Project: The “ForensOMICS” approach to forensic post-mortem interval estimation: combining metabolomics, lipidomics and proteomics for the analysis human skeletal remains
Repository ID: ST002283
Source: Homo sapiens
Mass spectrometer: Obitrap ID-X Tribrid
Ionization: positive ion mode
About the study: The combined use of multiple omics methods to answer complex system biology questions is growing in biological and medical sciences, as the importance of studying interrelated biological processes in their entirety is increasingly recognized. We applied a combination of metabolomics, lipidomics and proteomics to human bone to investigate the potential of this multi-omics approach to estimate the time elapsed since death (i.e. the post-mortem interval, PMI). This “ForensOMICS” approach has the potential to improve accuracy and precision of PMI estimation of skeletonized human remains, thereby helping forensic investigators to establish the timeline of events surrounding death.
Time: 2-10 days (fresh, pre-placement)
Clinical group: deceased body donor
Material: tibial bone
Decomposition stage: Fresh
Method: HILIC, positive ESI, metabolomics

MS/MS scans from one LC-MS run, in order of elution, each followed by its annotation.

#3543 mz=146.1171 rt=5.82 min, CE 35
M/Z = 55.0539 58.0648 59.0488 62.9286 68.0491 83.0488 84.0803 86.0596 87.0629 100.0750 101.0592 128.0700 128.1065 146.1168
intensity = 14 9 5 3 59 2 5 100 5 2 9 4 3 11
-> The ion is C7H16NO2+. Confidence 1.00.
Peak formulas, by exact mass: 146.1168 C7H16NO2+ precursor; 101.0592 C5H9O2+ loss of C2H7N; 86.0596 C4H8NO+ loss of C3H8O; 84.0803 C5H10N+ loss of C2H6O2; 68.0491 C4H6N+ loss of C3H10O2; 59.0488 C3H7O+ loss of C4H9NO; 58.0648 C3H8N+ loss of C4H8O2; 55.0539 C4H7+ loss of C3H9NO2

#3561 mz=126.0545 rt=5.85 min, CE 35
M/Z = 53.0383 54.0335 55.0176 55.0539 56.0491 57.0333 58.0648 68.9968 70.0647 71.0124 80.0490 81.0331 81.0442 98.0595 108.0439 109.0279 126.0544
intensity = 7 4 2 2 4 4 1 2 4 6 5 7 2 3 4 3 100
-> The ion is C6H8NO2+. Confidence 1.00.
Peak formulas, by exact mass: 126.0544 C6H8NO2+ precursor; 109.0279 C6H5O2+ loss of NH3; 108.0439 C6H6NO+ loss of H2O; 98.0595 C5H8NO+ loss of CO; 81.0331 C5H5O+ loss of CH3NO; 80.0490 C5H6N+ loss of CH2O2; 71.0124 C3H3O2+ loss of C3H5N; 70.0647 C4H8N+ loss of C2O2; 68.9968 C3HO2+ loss of C3H7N; 57.0333 C3H5O+ loss of C3H3NO; 56.0491 C3H6N+ loss of C3H2O2; 55.0539 C4H7+ loss of C2HNO2; 55.0176 C3H3O+ loss of C3H5NO; 54.0335 C3H4N+ loss of C3H4O2; 53.0383 C4H5+ loss of C2H3NO2

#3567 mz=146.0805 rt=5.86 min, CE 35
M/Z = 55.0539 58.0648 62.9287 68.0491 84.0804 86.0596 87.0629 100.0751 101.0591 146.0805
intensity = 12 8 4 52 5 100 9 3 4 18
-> Likely formula C6H11NO3 ([M+H]+, ion C6H12NO3+). Confidence 0.99.
Peak formulas, by exact mass: 146.0805 C6H12NO3+ precursor; 101.0591 C5H9O2+ loss of CH3NO; 86.0596 C4H8NO+ loss of C2H4O2; 84.0804 C5H10N+ loss of CH2O3; 68.0491 C4H6N+ loss of C2H6O3; 58.0648 C3H8N+ loss of C3H4O3; 55.0539 C4H7+ loss of C2H5NO3
Ranked candidates for C6H11NO3 [M+H]+: COC(=O)C1CC(O)CN1: 0.43; not listed: 0.57

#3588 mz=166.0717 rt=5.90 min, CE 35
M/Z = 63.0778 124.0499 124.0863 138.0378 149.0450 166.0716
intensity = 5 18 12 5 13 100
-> Likely formula C6H7N5O ([M+H]+, ion C6H8N5O+). Confidence 0.99.
Peak formulas, by exact mass: 166.0716 C6H8N5O+ precursor; 149.0450 C6H5N4O+ loss of NH3; 124.0499 C5H6N3O+ loss of CH2N2
Ranked candidates for C6H7N5O [M+H]+: 7-MeG, Cn1cnc2nc(N)nc(O)c21: 0.22; 9-Methylguanine, Cn1cnc2c(O)nc(N)nc21: 0.10; not listed: 0.68

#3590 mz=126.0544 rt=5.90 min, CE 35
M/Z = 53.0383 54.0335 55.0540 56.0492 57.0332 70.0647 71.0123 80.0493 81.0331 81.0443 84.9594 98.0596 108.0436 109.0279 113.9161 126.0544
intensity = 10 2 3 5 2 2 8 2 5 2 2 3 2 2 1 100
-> Likely formula C6H7NO2 ([M+H]+, ion C6H8NO2+). Confidence 0.98.
Peak formulas, by exact mass: 126.0544 C6H8NO2+ precursor; 109.0279 C6H5O2+ loss of NH3; 108.0436 C6H6NO+ loss of H2O; 98.0596 C5H8NO+ loss of CO; 81.0331 C5H5O+ loss of CH3NO; 80.0493 C5H6N+ loss of CH2O2; 71.0123 C3H3O2+ loss of C3H5N; 70.0647 C4H8N+ loss of C2O2; 57.0332 C3H5O+ loss of C3H3NO; 56.0492 C3H6N+ loss of C3H2O2; 55.0540 C4H7+ loss of C2HNO2; 54.0335 C3H4N+ loss of C3H4O2; 53.0383 C4H5+ loss of C2H3NO2
Ranked candidates for C6H7NO2 [M+H]+: 2-methyl-4H-1,4-oxazepin-5-one, CC1=CNC(=O)C=CO1: 0.06; Cc1occc(=O)c1N (in silico): 0.04; Cc1c(N)occc1=O (in silico): 0.03; not listed: 0.87

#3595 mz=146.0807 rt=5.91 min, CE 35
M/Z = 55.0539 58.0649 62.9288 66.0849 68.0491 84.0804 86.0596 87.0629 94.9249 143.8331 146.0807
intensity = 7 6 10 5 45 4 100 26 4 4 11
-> Likely formula C6H11NO3 ([M+H]+, ion C6H12NO3+). Confidence 0.98.
Peak formulas, by exact mass: 146.0807 C6H12NO3+ precursor; 86.0596 C4H8NO+ loss of C2H4O2; 84.0804 C5H10N+ loss of CH2O3; 68.0491 C4H6N+ loss of C2H6O3; 58.0649 C3H8N+ loss of C3H4O3; 55.0539 C4H7+ loss of C2H5NO3
Ranked candidates for C6H11NO3 [M+H]+: COC(=O)C1CC(O)CN1: 0.43; not listed: 0.57

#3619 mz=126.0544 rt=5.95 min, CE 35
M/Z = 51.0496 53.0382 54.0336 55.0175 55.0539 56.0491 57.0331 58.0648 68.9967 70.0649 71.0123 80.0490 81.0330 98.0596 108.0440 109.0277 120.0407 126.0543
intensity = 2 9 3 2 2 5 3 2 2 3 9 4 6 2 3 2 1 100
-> The ion is C6H8NO2+. Confidence 1.00.
Peak formulas, by exact mass: 126.0543 C6H8NO2+ precursor; 109.0277 C6H5O2+ loss of NH3; 108.0440 C6H6NO+ loss of H2O; 98.0596 C5H8NO+ loss of CO; 81.0330 C5H5O+ loss of CH3NO; 80.0490 C5H6N+ loss of CH2O2; 71.0123 C3H3O2+ loss of C3H5N; 70.0649 C4H8N+ loss of C2O2; 68.9967 C3HO2+ loss of C3H7N; 57.0331 C3H5O+ loss of C3H3NO; 56.0491 C3H6N+ loss of C3H2O2; 55.0539 C4H7+ loss of C2HNO2; 55.0175 C3H3O+ loss of C3H5NO; 54.0336 C3H4N+ loss of C3H4O2; 53.0382 C4H5+ loss of C2H3NO2

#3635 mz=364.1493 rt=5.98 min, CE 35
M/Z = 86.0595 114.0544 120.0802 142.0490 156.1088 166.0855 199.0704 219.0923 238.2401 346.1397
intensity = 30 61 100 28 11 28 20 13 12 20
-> Likely formula C17H21N3O6 ([M+H]+, ion C17H22N3O6+). Confidence 0.95.
Peak formulas, by exact mass: 199.0704 C8H11N2O4+ loss of C9H11NO2; 166.0855 C9H12NO2+ loss of C8H10N2O4; 142.0490 C6H8NO3+; 120.0802 C8H10N+; 114.0544 C5H8NO2+; 86.0595 C4H8NO+
Ranked candidates for C17H21N3O6 [M+H]+: O=CN1CC(O)CC1C(=O)NCC(=O)NC(Cc1ccccc1)C(=O)O (in silico): 0.19; not listed: 0.81

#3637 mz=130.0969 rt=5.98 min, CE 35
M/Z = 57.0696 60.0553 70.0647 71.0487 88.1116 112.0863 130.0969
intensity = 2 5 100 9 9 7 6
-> Likely formula C5H11N3O ([M+H]+, ion C5H12N3O+). Confidence 0.88.
Peak formulas, by exact mass: 130.0969 C5H12N3O+ precursor; 112.0863 C5H10N3+ loss of H2O; 71.0487 C4H7O+ loss of CH5N3; 70.0647 C4H8N+ loss of CH4N2O
Ranked candidates for C5H11N3O [M+H]+: 4-guanidinobutanal, N=C(N)NCCCC=O: 0.30; 2-hydroxypyrrolidine-1-carboximidamide, N=C(N)N1CCCC1O: 0.15; not listed: 0.55

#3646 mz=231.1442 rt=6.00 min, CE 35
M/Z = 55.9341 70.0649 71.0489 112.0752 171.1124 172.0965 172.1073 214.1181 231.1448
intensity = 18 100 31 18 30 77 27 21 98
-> Likely formula C9H18N4O3 ([M+H]+, ion C9H19N4O3+). Class: Carboxylic acids and derivatives. Confidence 0.96.
Peak formulas, by exact mass: 231.1448 C9H19N4O3+ precursor; 214.1181 C9H16N3O3+ loss of NH3; 172.1073 C7H14N3O2+ loss of C2H5NO; 172.0965 C8H14NO3+ loss of CH5N3; 171.1124 C8H15N2O2+ loss of CH4N2O; 112.0752 C6H10NO+ loss of C3H9N3O2; 71.0489 C4H7O+ loss of C5H12N4O2; 70.0649 C4H8N+ loss of C5H11N3O3
Ranked candidates for C9H18N4O3 [M+H]+: COC(=O)C(CCCN=C(N)N)NC(C)=O: 0.12; not listed: 0.88

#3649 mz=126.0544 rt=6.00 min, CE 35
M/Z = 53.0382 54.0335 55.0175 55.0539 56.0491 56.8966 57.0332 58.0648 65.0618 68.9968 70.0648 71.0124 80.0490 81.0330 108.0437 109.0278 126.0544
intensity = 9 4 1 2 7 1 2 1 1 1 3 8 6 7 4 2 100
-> The ion is C6H8NO2+. Confidence 1.00.
Peak formulas, by exact mass: 126.0544 C6H8NO2+ precursor; 109.0278 C6H5O2+ loss of NH3; 108.0437 C6H6NO+ loss of H2O; 81.0330 C5H5O+ loss of CH3NO; 80.0490 C5H6N+ loss of CH2O2; 71.0124 C3H3O2+ loss of C3H5N; 70.0648 C4H8N+ loss of C2O2; 68.9968 C3HO2+ loss of C3H7N; 57.0332 C3H5O+ loss of C3H3NO; 56.0491 C3H6N+ loss of C3H2O2; 55.0539 C4H7+ loss of C2HNO2; 55.0175 C3H3O+ loss of C3H5NO; 54.0335 C3H4N+ loss of C3H4O2; 53.0382 C4H5+ loss of C2H3NO2

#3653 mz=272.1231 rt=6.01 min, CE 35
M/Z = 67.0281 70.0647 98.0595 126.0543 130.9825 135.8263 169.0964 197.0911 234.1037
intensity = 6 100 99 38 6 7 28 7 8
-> Likely formula C11H17N3O5 ([M+H]+, ion C11H18N3O5+). Class: Carboxylic acids and derivatives. Confidence 0.96.
Peak formulas, by exact mass: 197.0911 C9H13N2O3+ loss of C2H5NO2; 169.0964 C8H13N2O2+ loss of C3H5NO3; 126.0543 C6H8NO2+ loss of C5H10N2O3; 98.0595 C5H8NO+ loss of C6H10N2O4; 70.0647 C4H8N+; 67.0281 C3H3N2+
Ranked candidates for C11H17N3O5 [M+H]+: CC(NC(=O)C1CCCN1C=O)C(=O)NCC(=O)O (in silico): 0.21; not listed: 0.79

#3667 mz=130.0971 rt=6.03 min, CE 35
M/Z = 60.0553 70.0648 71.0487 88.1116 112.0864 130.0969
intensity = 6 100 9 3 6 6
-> Likely formula C5H11N3O ([M+H]+, ion C5H12N3O+). Confidence 0.88.
Peak formulas, by exact mass: 130.0969 C5H12N3O+ precursor; 112.0864 C5H10N3+ loss of H2O; 71.0487 C4H7O+ loss of CH5N3; 70.0648 C4H8N+ loss of CH4N2O
Ranked candidates for C5H11N3O [M+H]+: 4-guanidinobutanal, N=C(N)NCCCC=O: 0.30; 2-hydroxypyrrolidine-1-carboximidamide, N=C(N)N1CCCC1O: 0.15; not listed: 0.55

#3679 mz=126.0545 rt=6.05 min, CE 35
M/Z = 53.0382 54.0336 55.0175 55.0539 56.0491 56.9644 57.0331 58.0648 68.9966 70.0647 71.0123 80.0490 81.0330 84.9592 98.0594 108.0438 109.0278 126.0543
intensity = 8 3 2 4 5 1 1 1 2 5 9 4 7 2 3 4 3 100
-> The ion is C6H8NO2+. Confidence 1.00.
Peak formulas, by exact mass: 126.0543 C6H8NO2+ precursor; 109.0278 C6H5O2+ loss of NH3; 108.0438 C6H6NO+ loss of H2O; 98.0594 C5H8NO+ loss of CO; 81.0330 C5H5O+ loss of CH3NO; 80.0490 C5H6N+ loss of CH2O2; 71.0123 C3H3O2+ loss of C3H5N; 70.0647 C4H8N+ loss of C2O2; 68.9966 C3HO2+ loss of C3H7N; 57.0331 C3H5O+ loss of C3H3NO; 56.0491 C3H6N+ loss of C3H2O2; 55.0539 C4H7+ loss of C2HNO2; 55.0175 C3H3O+ loss of C3H5NO; 54.0336 C3H4N+ loss of C3H4O2; 53.0382 C4H5+ loss of C2H3NO2

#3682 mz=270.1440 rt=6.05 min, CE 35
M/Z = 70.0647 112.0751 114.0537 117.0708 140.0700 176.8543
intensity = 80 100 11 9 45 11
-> The ion is C12H20N3O4+. Class: Carboxylic acids and derivatives. Confidence 0.97.
Peak formulas, by exact mass: 140.0700 C7H10NO2+ loss of C5H10N2O2; 114.0537 C5H8NO2+ loss of C7H12N2O2; 112.0751 C6H10NO+ loss of C6H10N2O3; 70.0647 C4H8N+

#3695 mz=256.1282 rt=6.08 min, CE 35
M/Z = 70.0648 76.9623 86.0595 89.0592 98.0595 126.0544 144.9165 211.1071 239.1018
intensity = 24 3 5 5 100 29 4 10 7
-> Likely formula C11H17N3O4 ([M+H]+, ion C11H18N3O4+). Class: Carboxylic acids and derivatives. Confidence 0.99.
Peak formulas, by exact mass: 239.1018 C11H15N2O4+ loss of NH3; 211.1071 C10H15N2O3+ loss of CH3NO; 126.0544 C6H8NO2+ loss of C5H10N2O2; 98.0595 C5H8NO+ loss of C6H10N2O3; 89.0592 C4H9O2+ loss of C7H9N3O2; 86.0595 C4H8NO+ loss of C7H10N2O3; 70.0648 C4H8N+ loss of C7H10N2O4
Ranked candidates for C11H17N3O4 [M+H]+: NC(=O)C1COCCN1C(=O)CN1CCCC1=O (in silico): 0.05; NC(=O)C1CC(O)CN1C(=O)C1CCCN1C=O (in silico): 0.05; not listed: 0.90

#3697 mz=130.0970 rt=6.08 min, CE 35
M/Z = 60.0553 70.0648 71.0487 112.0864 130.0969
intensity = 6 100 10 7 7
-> Likely formula C5H11N3O ([M+H]+, ion C5H12N3O+). Confidence 0.88.
Peak formulas, by exact mass: 130.0969 C5H12N3O+ precursor; 112.0864 C5H10N3+ loss of H2O; 71.0487 C4H7O+ loss of CH5N3; 70.0648 C4H8N+ loss of CH4N2O
Ranked candidates for C5H11N3O [M+H]+: 4-guanidinobutanal, N=C(N)NCCCC=O: 0.30; 2-hydroxypyrrolidine-1-carboximidamide, N=C(N)N1CCCC1O: 0.15; not listed: 0.55

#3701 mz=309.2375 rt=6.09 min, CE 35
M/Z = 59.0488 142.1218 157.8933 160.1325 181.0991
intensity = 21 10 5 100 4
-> Likely formula C14H32N2O5 ([M+H]+, ion C14H33N2O5+). Class: Organonitrogen compounds. Confidence 0.95.
Peak formulas, by exact mass: 160.1325 C8H18NO2+ loss of C6H15NO3; 142.1218 C8H16NO+ loss of C6H17NO4; 59.0488 C3H7O+
Ranked candidates for C14H32N2O5 [M+H]+: CC(O)CN(CC[N+]([O-])(CC(C)O)CC(C)O)CC(C)O (in silico): 0.12; CC(O)CN(CCN(CC(C)O)CC(O)CO)CC(C)O (in silico): 0.06; not listed: 0.82

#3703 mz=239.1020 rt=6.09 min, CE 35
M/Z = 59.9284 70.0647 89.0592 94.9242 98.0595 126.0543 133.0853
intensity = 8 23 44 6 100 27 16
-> The ion is C11H15N2O4+. Class: Carboxylic acids and derivatives. Confidence 0.99.
Peak formulas, by exact mass: 126.0543 C6H8NO2+ loss of C5H7NO2; 98.0595 C5H8NO+ loss of C6H7NO3; 89.0592 C4H9O2+ loss of C7H6N2O2; 70.0647 C4H8N+ loss of C7H7NO4
Ranked candidates for C11H14N2O4 [M+H]+: 2-[[2-(2-oxopyrrolidin-1-yl)acetyl]amino]pent-4-ynoic acid, C#CCC(NC(=O)CN1CCCC1=O)C(=O)O: 0.37; C#CCN(CC(=O)O)C(=O)CN1CCCC1=O: 0.13; Dietziamide C, CC1NC(=O)C(CC2=C(O)C(C)NC2=O)=C1O: 0.03; not listed: 0.47

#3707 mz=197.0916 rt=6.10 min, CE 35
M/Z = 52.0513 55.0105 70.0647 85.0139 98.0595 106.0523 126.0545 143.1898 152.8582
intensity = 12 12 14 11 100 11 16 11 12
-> The ion is C9H13N2O3+. Confidence 0.99.
Peak formulas, by exact mass: 126.0545 C6H8NO2+ loss of C3H5NO; 106.0523 C6H6N2+•; 98.0595 C5H8NO+ loss of C4H5NO2; 70.0647 C4H8N+ loss of C5H5NO3
Ranked candidates for C9H14N2O4 [M+H-H2O]+: 2-[[2-(2-oxopyrrolidin-1-yl)acetyl]amino]propanoic acid, CC(NC(=O)CN1CCCC1=O)C(=O)O: 0.23; not listed: 0.77

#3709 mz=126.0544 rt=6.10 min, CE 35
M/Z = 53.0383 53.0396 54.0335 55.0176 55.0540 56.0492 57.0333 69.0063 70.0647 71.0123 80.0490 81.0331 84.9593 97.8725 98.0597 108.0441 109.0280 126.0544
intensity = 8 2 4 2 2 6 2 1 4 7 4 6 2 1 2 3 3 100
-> The ion is C6H8NO2+. Confidence 1.00.
Peak formulas, by exact mass: 126.0544 C6H8NO2+ precursor; 109.0280 C6H5O2+ loss of NH3; 108.0441 C6H6NO+ loss of H2O; 98.0597 C5H8NO+ loss of CO; 81.0331 C5H5O+ loss of CH3NO; 80.0490 C5H6N+ loss of CH2O2; 71.0123 C3H3O2+ loss of C3H5N; 70.0647 C4H8N+ loss of C2O2; 57.0333 C3H5O+ loss of C3H3NO; 56.0492 C3H6N+ loss of C3H2O2; 55.0540 C4H7+ loss of C2HNO2; 55.0176 C3H3O+ loss of C3H5NO; 54.0335 C3H4N+ loss of C3H4O2; 53.0383 C4H5+ loss of C2H3NO2

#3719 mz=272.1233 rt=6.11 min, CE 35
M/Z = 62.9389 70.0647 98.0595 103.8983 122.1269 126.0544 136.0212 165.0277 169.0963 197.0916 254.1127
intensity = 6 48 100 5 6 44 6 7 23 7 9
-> Likely formula C11H17N3O5 ([M+H]+, ion C11H18N3O5+). Class: Carboxylic acids and derivatives. Confidence 0.96.
Peak formulas, by exact mass: 254.1127 C11H16N3O4+ loss of H2O; 197.0916 C9H13N2O3+ loss of C2H5NO2; 169.0963 C8H13N2O2+ loss of C3H5NO3; 126.0544 C6H8NO2+ loss of C5H10N2O3; 98.0595 C5H8NO+ loss of C6H10N2O4; 70.0647 C4H8N+
Ranked candidates for C11H17N3O5 [M+H]+: CC(NC(=O)C1CCCN1C=O)C(=O)NCC(=O)O (in silico): 0.21; not listed: 0.79

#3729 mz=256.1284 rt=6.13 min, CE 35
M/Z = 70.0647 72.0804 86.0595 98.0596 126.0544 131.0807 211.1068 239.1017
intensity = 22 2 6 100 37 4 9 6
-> Likely formula C11H17N3O4 ([M+H]+, ion C11H18N3O4+). Class: Carboxylic acids and derivatives. Confidence 0.99.
Peak formulas, by exact mass: 239.1017 C11H15N2O4+ loss of NH3; 211.1068 C10H15N2O3+ loss of CH3NO; 126.0544 C6H8NO2+ loss of C5H10N2O2; 98.0596 C5H8NO+ loss of C6H10N2O3; 86.0595 C4H8NO+ loss of C7H10N2O3; 70.0647 C4H8N+ loss of C7H10N2O4
Ranked candidates for C11H17N3O4 [M+H]+: NC(=O)C1COCCN1C(=O)CN1CCCC1=O (in silico): 0.05; NC(=O)C1CC(O)CN1C(=O)C1CCCN1C=O (in silico): 0.05; not listed: 0.90

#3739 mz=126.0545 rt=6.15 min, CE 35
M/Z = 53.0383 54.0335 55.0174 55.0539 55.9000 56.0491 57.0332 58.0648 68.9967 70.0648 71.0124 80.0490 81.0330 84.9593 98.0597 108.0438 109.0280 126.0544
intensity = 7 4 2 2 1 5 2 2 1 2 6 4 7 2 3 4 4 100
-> The ion is C6H8NO2+. Possibly formed in the source. Confidence 1.00.
Peak formulas, by exact mass: 126.0544 C6H8NO2+ precursor; 109.0280 C6H5O2+ loss of NH3; 108.0438 C6H6NO+ loss of H2O; 98.0597 C5H8NO+ loss of CO; 81.0330 C5H5O+ loss of CH3NO; 80.0490 C5H6N+ loss of CH2O2; 71.0124 C3H3O2+ loss of C3H5N; 70.0648 C4H8N+ loss of C2O2; 68.9967 C3HO2+ loss of C3H7N; 57.0332 C3H5O+ loss of C3H3NO; 56.0491 C3H6N+ loss of C3H2O2; 55.0539 C4H7+ loss of C2HNO2; 55.0174 C3H3O+ loss of C3H5NO; 54.0335 C3H4N+ loss of C3H4O2; 53.0383 C4H5+ loss of C2H3NO2

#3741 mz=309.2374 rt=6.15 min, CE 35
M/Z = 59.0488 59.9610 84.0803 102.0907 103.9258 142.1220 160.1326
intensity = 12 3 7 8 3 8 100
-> Likely formula C14H32N2O5 ([M+H]+, ion C14H33N2O5+). Class: Organonitrogen compounds. Confidence 0.96.
Peak formulas, by exact mass: 160.1326 C8H18NO2+ loss of C6H15NO3; 142.1220 C8H16NO+ loss of C6H17NO4; 102.0907 C5H12NO+; 84.0803 C5H10N+; 59.0488 C3H7O+
Ranked candidates for C14H32N2O5 [M+H]+: CC(O)CN(CC[N+]([O-])(CC(C)O)CC(C)O)CC(C)O (in silico): 0.12; CC(O)CN(CCN(CC(C)O)CC(O)CO)CC(C)O (in silico): 0.06; not listed: 0.82

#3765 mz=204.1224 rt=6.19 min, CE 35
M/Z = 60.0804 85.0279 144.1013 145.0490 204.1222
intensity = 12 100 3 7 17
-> The ion is C9H18NO4+. Class: Carboxylic acids and derivatives. Confidence 1.00.
Peak formulas, by exact mass: 204.1222 C9H18NO4+ precursor; 145.0490 C6H9O4+ loss of C3H9N; 85.0279 C4H5O2+ loss of C5H13NO2; 60.0804 C3H10N+ loss of C6H8O4

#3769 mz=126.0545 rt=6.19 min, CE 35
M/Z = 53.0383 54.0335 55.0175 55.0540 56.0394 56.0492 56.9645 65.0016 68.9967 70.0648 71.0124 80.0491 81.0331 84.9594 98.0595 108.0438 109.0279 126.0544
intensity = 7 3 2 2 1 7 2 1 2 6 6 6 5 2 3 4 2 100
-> The ion is C6H8NO2+. Possibly formed in the source. Confidence 1.00.
Peak formulas, by exact mass: 126.0544 C6H8NO2+ precursor; 109.0279 C6H5O2+ loss of NH3; 108.0438 C6H6NO+ loss of H2O; 98.0595 C5H8NO+ loss of CO; 81.0331 C5H5O+ loss of CH3NO; 80.0491 C5H6N+ loss of CH2O2; 71.0124 C3H3O2+ loss of C3H5N; 70.0648 C4H8N+ loss of C2O2; 68.9967 C3HO2+ loss of C3H7N; 65.0016 C4HO+ loss of C2H7NO; 56.0492 C3H6N+ loss of C3H2O2; 55.0540 C4H7+ loss of C2HNO2; 55.0175 C3H3O+ loss of C3H5NO; 54.0335 C3H4N+ loss of C3H4O2; 53.0383 C4H5+ loss of C2H3NO2

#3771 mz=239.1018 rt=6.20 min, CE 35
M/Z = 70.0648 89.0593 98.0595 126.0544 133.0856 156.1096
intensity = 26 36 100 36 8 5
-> The ion is C11H15N2O4+. Class: Carboxylic acids and derivatives. Confidence 0.99.
Peak formulas, by exact mass: 126.0544 C6H8NO2+ loss of C5H7NO2; 98.0595 C5H8NO+ loss of C6H7NO3; 89.0593 C4H9O2+ loss of C7H6N2O2; 70.0648 C4H8N+ loss of C7H7NO4
Ranked candidates for C11H14N2O4 [M+H]+: 2-[[2-(2-oxopyrrolidin-1-yl)acetyl]amino]pent-4-ynoic acid, C#CCC(NC(=O)CN1CCCC1=O)C(=O)O: 0.37; C#CCN(CC(=O)O)C(=O)CN1CCCC1=O: 0.13; Dietziamide C, CC1NC(=O)C(CC2=C(O)C(C)NC2=O)=C1O: 0.03; not listed: 0.47

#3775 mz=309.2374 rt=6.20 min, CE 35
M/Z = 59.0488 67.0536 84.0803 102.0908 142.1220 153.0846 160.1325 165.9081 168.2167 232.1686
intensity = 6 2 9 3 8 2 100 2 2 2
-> Likely formula C14H32N2O5 ([M+H]+, ion C14H33N2O5+). Class: Organonitrogen compounds. Confidence 0.96.
Peak formulas, by exact mass: 160.1325 C8H18NO2+ loss of C6H15NO3; 142.1220 C8H16NO+ loss of C6H17NO4; 84.0803 C5H10N+; 59.0488 C3H7O+
Ranked candidates for C14H32N2O5 [M+H]+: CC(O)CN(CC[N+]([O-])(CC(C)O)CC(C)O)CC(C)O (in silico): 0.12; CC(O)CN(CCN(CC(C)O)CC(O)CO)CC(C)O (in silico): 0.06; not listed: 0.82
